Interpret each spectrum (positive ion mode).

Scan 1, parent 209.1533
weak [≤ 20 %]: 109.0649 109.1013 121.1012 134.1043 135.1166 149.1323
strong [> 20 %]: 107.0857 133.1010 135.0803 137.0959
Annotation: The ion is C13H21O2+. (p = 1.00). Retention 158 s.
Assigned peaks: 149.1323 = C11H17+ (loss of C2H4O2); 137.0959 = C9H13O+ (loss of C4H8O); 135.1166 = C10H15+ (loss of C3H6O2); 135.0803 = C9H11O+ (loss of C4H10O); 121.1012 = C9H13+ (loss of C4H8O2); 109.1013 = C8H13+ (loss of C5H8O2); 109.0649 = C7H9O+ (loss of C6H12O); 107.0857 = C8H11+ (loss of C5H10O2)

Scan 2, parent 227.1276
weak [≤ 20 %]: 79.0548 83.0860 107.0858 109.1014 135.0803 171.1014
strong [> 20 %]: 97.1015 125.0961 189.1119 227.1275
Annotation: The ion is C12H19O4+. (p = 1.00). Retention 159 s.
Assigned peaks: 227.1275 = C12H19O4+ precursor; 189.1119 = C9H17O4+ (loss of C3H2); 171.1014 = C9H15O3+ (loss of C3H4O); 135.0803 = C9H11O+ (loss of C3H8O3); 125.0961 = C8H13O+ (loss of C4H6O3); 109.1014 = C8H13+ (loss of C4H6O4); 107.0858 = C8H11+ (loss of C4H8O4); 97.1015 = C7H13+ (loss of C5H6O4); 83.0860 = C6H11+ (loss of C6H8O4); 79.0548 = C6H7+ (loss of C6H12O4)

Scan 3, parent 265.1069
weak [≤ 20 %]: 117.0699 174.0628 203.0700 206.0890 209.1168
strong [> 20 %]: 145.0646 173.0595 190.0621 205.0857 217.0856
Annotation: The ion is C14H17O5+. (p = 1.00). Retention 161 s.
Assigned peaks: 217.0856 = C13H13O3+ (loss of CH4O2); 209.1168 = C12H17O3+ (loss of C2O2); 205.0857 = C12H13O3+ (loss of C2H4O2); 203.0700 = C12H11O3+ (loss of C2H6O2); 190.0621 = C11H10O3+•; 173.0595 = C11H9O2+ (loss of C3H8O3); 145.0646 = C10H9O+ (loss of C4H8O4); 117.0699 = C9H9+ (loss of C5H8O5)

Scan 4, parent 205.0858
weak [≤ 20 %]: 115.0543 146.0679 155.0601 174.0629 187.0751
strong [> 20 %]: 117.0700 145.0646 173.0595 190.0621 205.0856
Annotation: Level 3: related to the [M+H-H2O]+ ion of Sinapyl alcohol, COc1cc(C=CCO)cc(OC)c1O, with +C (+12.0000 Da). 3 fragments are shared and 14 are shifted. That gives C12H13O3+. The formula is firmer than the structure. May be an in-source fragment of scan 3. Retention 162 s.
Assigned peaks: 205.0856 = C12H13O3+ precursor; 190.0621 = C11H10O3+•; 173.0595 = C11H9O2+ (loss of CH4O); 145.0646 = C10H9O+ (loss of C2H4O2); 117.0700 = C9H9+ (loss of C3H4O3); 115.0543 = C9H7+ (loss of C3H6O3)

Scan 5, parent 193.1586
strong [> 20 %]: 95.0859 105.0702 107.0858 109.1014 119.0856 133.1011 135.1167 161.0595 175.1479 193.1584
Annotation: The ion is C13H21O+. (p = 1.00). Retention 165 s.
Assigned peaks: 193.1584 = C13H21O+ precursor; 175.1479 = C13H19+ (loss of H2O); 135.1167 = C10H15+ (loss of C3H6O); 119.0856 = C9H11+ (loss of C4H10O); 109.1014 = C8H13+ (loss of C5H8O); 107.0858 = C8H11+ (loss of C5H10O); 105.0702 = C8H9+ (loss of C5H12O); 95.0859 = C7H11+ (loss of C6H10O)

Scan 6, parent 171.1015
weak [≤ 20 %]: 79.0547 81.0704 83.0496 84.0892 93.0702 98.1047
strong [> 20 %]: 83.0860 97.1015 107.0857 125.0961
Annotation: The ion is C9H15O3+. (p = 1.00). Retention 167 s.
Assigned peaks: 125.0961 = C8H13O+ (loss of CH2O2); 107.0857 = C8H11+ (loss of CH2O2 + H2O); 97.1015 = C7H13+ (loss of C2H2O3); 93.0702 = C7H9+ (loss of C2H6O3); 83.0860 = C6H11+ (loss of C3H4O3); 83.0496 = C5H7O+ (loss of C4H8O2); 81.0704 = C6H9+ (loss of C3H6O3); 79.0547 = C6H7+ (loss of C3H8O3)

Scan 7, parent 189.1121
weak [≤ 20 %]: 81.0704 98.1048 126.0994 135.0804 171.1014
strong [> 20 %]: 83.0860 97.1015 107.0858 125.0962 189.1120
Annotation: Neutral formula C9H16O4 ([M+H]+); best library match Azelaic acid, SMILES O=C(O)CCCCCCCC(=O)O. Lipid shorthand: FA 9:1;O2. Retention 169 s.
Assigned peaks: 189.1120 = C9H17O4+ precursor; 171.1014 = C9H15O3+ (loss of H2O); 135.0804 = C9H11O+ (loss of 3 H2O); 125.0962 = C8H13O+ (loss of CH2O2 + H2O); 107.0858 = C8H11+ (loss of CH6O4); 97.1015 = C7H13+ (loss of C2H4O4); 83.0860 = C6H11+ (loss of C3H6O4); 81.0704 = C6H9+ (loss of C3H8O4)

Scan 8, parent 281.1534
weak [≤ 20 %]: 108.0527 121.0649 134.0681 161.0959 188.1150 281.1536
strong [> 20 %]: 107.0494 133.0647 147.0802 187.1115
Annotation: The ion is C19H21O2+. (p = 0.98). Retention 170 s.
Assigned peaks: 281.1536 = C19H21O2+ precursor; 187.1115 = C13H15O+ (loss of C6H6O); 161.0959 = C11H13O+ (loss of C8H8O); 147.0802 = C10H11O+ (loss of C9H10O); 133.0647 = C9H9O+ (loss of C10H12O); 121.0649 = C8H9O+ (loss of C11H12O); 107.0494 = C7H7O+ (loss of C12H14O)

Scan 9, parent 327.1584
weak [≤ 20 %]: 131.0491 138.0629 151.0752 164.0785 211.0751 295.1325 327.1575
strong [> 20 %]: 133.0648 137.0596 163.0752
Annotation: The ion is C20H23O4+. (p = 1.00). Retention 175 s.
Chance of each structure: Secoisolariciresinol, COc1cc(CC(CO)C(CO)Cc2ccc(O)c(OC)c2)ccc1O as [M+H-2H2O]+: 30%; COc1ccc2c(c1)CC(C1COc3ccc(OC)cc3C1)CO2 as [M+H]+: 3%; not listed: 67%
Assigned peaks: 327.1575 = C20H23O4+ precursor; 295.1325 = C19H19O3+ (loss of CH4O); 211.0751 = C14H11O2+ (loss of C6H12O2); 163.0752 = C10H11O2+ (loss of C10H12O2); 151.0752 = C9H11O2+ (loss of C11H12O2); 137.0596 = C8H9O2+ (loss of C12H14O2); 133.0648 = C9H9O+ (loss of C11H14O3); 131.0491 = C9H7O+ (loss of C11H16O3)

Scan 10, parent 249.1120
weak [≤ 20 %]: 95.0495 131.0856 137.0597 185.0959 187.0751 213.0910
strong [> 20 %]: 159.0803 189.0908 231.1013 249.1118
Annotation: The ion is C14H17O4+. (p = 1.00). Retention 178 s.
Chance of each structure for C14H16O4 [M+H]+: CC(C=CC1(O)C(C)=CC(=O)C=C1C)=CC(=O)O: 7%; Mycorradicin, CC(C=CC(=O)O)=CC=CC=C(C)C=CC(=O)O: 5%; not listed: 88%
Assigned peaks: 249.1118 = C14H17O4+ precursor; 231.1013 = C14H15O3+ (loss of H2O); 213.0910 = C14H13O2+ (loss of 2 H2O); 189.0908 = C12H13O2+ (loss of C2H4O2); 187.0751 = C12H11O2+ (loss of C2H6O2); 185.0959 = C13H13O+ (loss of CH2O2 + H2O); 159.0803 = C11H11O+ (loss of C3H6O3); 137.0597 = C8H9O2+ (loss of C6H8O2); 131.0856 = C10H11+ (loss of C4H6O4); 95.0495 = C6H7O+ (loss of C8H10O3)

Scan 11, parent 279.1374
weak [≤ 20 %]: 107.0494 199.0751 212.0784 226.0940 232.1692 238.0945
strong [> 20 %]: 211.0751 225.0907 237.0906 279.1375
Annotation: The ion is C19H19O2+. (p = 0.96). Retention 187 s.
Assigned peaks: 279.1375 = C19H19O2+ precursor; 237.0906 = C16H13O2+ (loss of C3H6); 225.0907 = C15H13O2+ (loss of C4H6); 211.0751 = C14H11O2+ (loss of C5H8); 199.0751 = C13H11O2+ (loss of C6H8); 107.0494 = C7H7O+ (loss of C12H12O)

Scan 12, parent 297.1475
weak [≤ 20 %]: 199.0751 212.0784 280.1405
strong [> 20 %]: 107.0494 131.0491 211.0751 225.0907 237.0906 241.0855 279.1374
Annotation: Ion C19H21O3+, likely [M+H]+ of C19H20O3; structure open. (p = 0.98). Retention 187 s.
Chance of each structure for C19H20O3 [M+H]+: Acerogenin L, O=C1CCCCc2ccc(cc2)Oc2cc(ccc2O)CC1: 6%; Oc1ccc2cc1Oc1ccc(cc1)CCC(O)CCC=C2 (in silico): 4%; not listed: 90%
Assigned peaks: 279.1374 = C19H19O2+ (loss of H2O); 241.0855 = C15H13O3+ (loss of C4H8); 237.0906 = C16H13O2+ (loss of C3H8O); 225.0907 = C15H13O2+ (loss of C4H8O); 211.0751 = C14H11O2+ (loss of C5H10O); 199.0751 = C13H11O2+ (loss of C6H10O); 131.0491 = C9H7O+ (loss of C10H14O2); 107.0494 = C7H7O+ (loss of C12H14O2)

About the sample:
Listed for the study as a whole: Homo sapiens, environmental samples
Instrument: Orbitrap (Q-Exactive)
Preparation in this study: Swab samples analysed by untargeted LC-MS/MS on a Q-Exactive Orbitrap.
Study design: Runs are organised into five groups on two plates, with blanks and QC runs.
Material: swab
Accession: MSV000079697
